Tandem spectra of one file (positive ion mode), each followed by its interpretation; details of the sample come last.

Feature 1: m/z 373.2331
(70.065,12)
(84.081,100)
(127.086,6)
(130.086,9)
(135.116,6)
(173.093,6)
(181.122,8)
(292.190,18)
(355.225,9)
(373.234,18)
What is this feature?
Ion C18H33N2O6+, likely [M+H]+ of C18H32N2O6; structure open. Retention time: 3.3 min.
Peak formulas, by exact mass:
373.234: C18H33N2O6+ (precursor)
292.190: C17H26NO3+ loss of CH7NO3
181.122: C11H17O2+
135.116: C10H15+
130.086: C6H12NO2+
127.086: C6H11N2O+
84.081: C5H10N+
70.065: C4H8N+

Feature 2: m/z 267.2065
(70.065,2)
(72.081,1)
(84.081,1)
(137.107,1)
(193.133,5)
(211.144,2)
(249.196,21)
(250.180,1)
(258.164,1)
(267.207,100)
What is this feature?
Composition C15H27N2O2+; not identified further. Retention time: 3.4 min.
Peak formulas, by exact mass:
267.207: C15H27N2O2+ (precursor)
249.196: C15H25N2O+ loss of H2O
211.144: C11H19N2O2+ loss of C4H8
193.133: C11H17N2O+ loss of C4H10O
137.107: C8H13N2+
84.081: C5H10N+
72.081: C4H10N+
70.065: C4H8N+

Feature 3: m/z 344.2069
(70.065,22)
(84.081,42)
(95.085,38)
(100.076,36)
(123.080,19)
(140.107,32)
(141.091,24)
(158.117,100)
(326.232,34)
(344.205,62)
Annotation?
Tentative composition C17H30NO6+. Retention time: 3.4 min.
Peak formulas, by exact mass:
344.205: C17H30NO6+ (precursor)
158.117: C8H16NO2+
141.091: C8H13O2+
140.107: C8H14NO+
123.080: C8H11O+
100.076: C5H10NO+
95.085: C7H11+
84.081: C5H10N+
70.065: C4H8N+

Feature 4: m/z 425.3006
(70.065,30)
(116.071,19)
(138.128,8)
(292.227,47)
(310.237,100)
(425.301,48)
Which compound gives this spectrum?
Composition C23H41N2O5+; not identified further. Likely class: Carboxylic acids and derivatives. Retention time: 3.4 min.
Peak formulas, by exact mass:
425.301: C23H41N2O5+ (precursor)
310.237: C18H32NO3+
292.227: C18H30NO2+
138.128: C9H16N+
116.071: C5H10NO2+
70.065: C4H8N+

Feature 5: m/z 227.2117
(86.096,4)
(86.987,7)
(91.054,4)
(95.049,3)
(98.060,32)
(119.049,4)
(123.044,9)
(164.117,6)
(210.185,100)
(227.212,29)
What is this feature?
Ion C13H27N2O+, likely [M+H]+ of C13H26N2O; structure open. Retention time: 3.4 min.
Peak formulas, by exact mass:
227.212: C13H27N2O+ (precursor)
210.185: C13H24NO+ loss of NH3
98.060: C5H8NO+
91.054: C7H7+
86.096: C5H12N+

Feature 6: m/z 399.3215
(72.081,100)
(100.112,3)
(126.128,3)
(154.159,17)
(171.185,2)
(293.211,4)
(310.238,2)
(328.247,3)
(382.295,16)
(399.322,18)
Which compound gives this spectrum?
Tentative composition C22H43N2O4+. Retention time: 3.4 min.
Structure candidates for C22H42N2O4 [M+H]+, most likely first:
bis[2-(dimethylamino)ethyl] 2-undec-1-en-2-ylpropanedioate, C=C(CCCCCCCCC)C(C(=O)OCCN(C)C)C(=O)OCCN(C)C, p=0.08
CCN(CC)CCOC(=O)C1CCC(C)(C(=O)OCCN(CC)CC)C1(C)C, p=0.04
something else, p=0.88
Peak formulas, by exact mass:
399.322: C22H43N2O4+ (precursor)
382.295: C22H40NO4+ loss of NH3
154.159: C10H20N+
72.081: C4H10N+

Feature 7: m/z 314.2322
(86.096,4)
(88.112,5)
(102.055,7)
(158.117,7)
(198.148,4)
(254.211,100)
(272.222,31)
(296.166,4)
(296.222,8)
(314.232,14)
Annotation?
Composition C17H32NO4+; not identified further. Retention time: 3.4 min.
Peak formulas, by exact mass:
314.232: C17H32NO4+ (precursor)
296.222: C17H30NO3+ loss of H2O
272.222: C15H30NO3+ loss of C2H2O
254.211: C15H28NO2+ loss of C2H4O2
198.148: C11H20NO2+
158.117: C8H16NO2+
102.055: C4H8NO2+
88.112: C5H14N+
86.096: C5H12N+

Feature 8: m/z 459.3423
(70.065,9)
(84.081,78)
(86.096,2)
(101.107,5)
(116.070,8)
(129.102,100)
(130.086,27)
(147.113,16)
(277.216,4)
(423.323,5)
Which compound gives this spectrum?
Ion C24H47N2O6+, likely [M+H]+ of C24H46N2O6; structure open. Likely class: Carboxylic acids and derivatives. Retention time: 3.5 min.
Peak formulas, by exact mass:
147.113: C6H15N2O2+
130.086: C6H12NO2+
129.102: C6H13N2O+
116.070: C5H10NO2+
101.107: C5H13N2+
84.081: C5H10N+
70.065: C4H8N+

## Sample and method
Source given for the study: environmental samples
Instrument: Q Exactive
Preparation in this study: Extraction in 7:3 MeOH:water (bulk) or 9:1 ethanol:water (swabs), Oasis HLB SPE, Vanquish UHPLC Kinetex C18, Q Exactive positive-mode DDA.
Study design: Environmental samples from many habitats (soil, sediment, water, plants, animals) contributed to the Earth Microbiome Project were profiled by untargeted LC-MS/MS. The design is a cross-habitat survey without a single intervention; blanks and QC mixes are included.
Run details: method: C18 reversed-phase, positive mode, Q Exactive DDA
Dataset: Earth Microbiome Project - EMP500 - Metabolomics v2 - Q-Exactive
